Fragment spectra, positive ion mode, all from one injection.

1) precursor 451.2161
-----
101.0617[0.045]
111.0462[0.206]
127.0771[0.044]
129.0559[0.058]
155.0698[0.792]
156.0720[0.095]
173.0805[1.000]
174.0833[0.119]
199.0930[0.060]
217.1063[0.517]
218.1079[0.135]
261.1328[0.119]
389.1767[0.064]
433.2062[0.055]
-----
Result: Ion C20H35O11+, likely [M+H]+ of C20H34O11; structure open. Class: Carboxylic acids and derivatives. Retention time: 4.8 min.
Chance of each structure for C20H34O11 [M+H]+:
- O=C(O)CCCCC(=O)OCCOCCOC(=O)CCCCC(=O)OCCOCCO (in silico): 8%
- O=C(CCCCC(=O)OCCOCCOC(=O)CCCCC(=O)OCCO)OCCO (in silico): 6%
- not listed: 86%
Peaks:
- 127.0771 = C7H11O2+
- 129.0559 = C6H9O3+
- 155.0698 = C8H11O3+
- 173.0805 = C8H13O4+
- 217.1063 = C10H17O5+
- 261.1328 = C12H21O6+
- 389.1767 = C18H29O9+ (loss of C2H6O2)
- 433.2062 = C20H33O10+ (loss of H2O)

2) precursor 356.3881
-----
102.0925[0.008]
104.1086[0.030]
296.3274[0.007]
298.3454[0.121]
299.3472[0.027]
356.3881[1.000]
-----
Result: Ion C23H50NO+, likely [M]+ of C23H50NO; structure open. Class: Organonitrogen compounds. Retention time: 9.2 min.
Chance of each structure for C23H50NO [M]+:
- 3-hydroxypropyl-dimethyl-octadecylazanium, CCCCCCCCCCCCCCCCCC[N+](C)(C)CCCO: 50%
- 2-hydroxypropyl-dimethyl-octadecylazanium, CCCCCCCCCCCCCCCCCC[N+](C)(C)CC(C)O: 4%
- not listed: 46%
Peaks:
- 102.0925 = C5H12NO+
- 104.1086 = C5H14NO+
- 298.3454 = C20H44N+ (loss of C3H6O)
- 356.3881 = precursor

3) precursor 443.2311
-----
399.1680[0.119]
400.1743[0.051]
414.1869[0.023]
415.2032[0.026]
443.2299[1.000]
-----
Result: Ion formula C28H31N2O3+; adduct and structure open. Class: Benzopyrans. Retention time: 6.9 min.
Peaks:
- 399.1680 = C25H23N2O3+ (loss of C3H8)
- 415.2032 = C26H27N2O3+ (loss of C2H4)
- 443.2299 = precursor

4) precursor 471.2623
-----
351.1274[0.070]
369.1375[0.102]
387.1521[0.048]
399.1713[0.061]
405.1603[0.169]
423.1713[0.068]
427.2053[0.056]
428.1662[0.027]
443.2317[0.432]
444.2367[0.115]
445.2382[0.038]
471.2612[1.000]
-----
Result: Ion formula C30H35N2O3+; adduct and structure open. Class: Benzopyrans. Retention time: 7.6 min.
Chance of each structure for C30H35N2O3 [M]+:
- CCOC(=O)c1ccccc1-c1c2ccc(=[N+](CC)CC)cc-2oc2cc(N(CC)CC)ccc12: 30%
- not listed: 70%
Peaks:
- 399.1713 = C25H23N2O3+ (loss of C5H12)
- 427.2053 = C27H27N2O3+ (loss of C3H8)
- 443.2317 = C28H31N2O3+ (loss of C2H4)
- 471.2612 = precursor

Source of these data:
Source given for the study: Homo sapiens
Mass spectrometer: maXis
Material: child mattress dust
Health: no asthma
Data set: Mattress Dust
Repository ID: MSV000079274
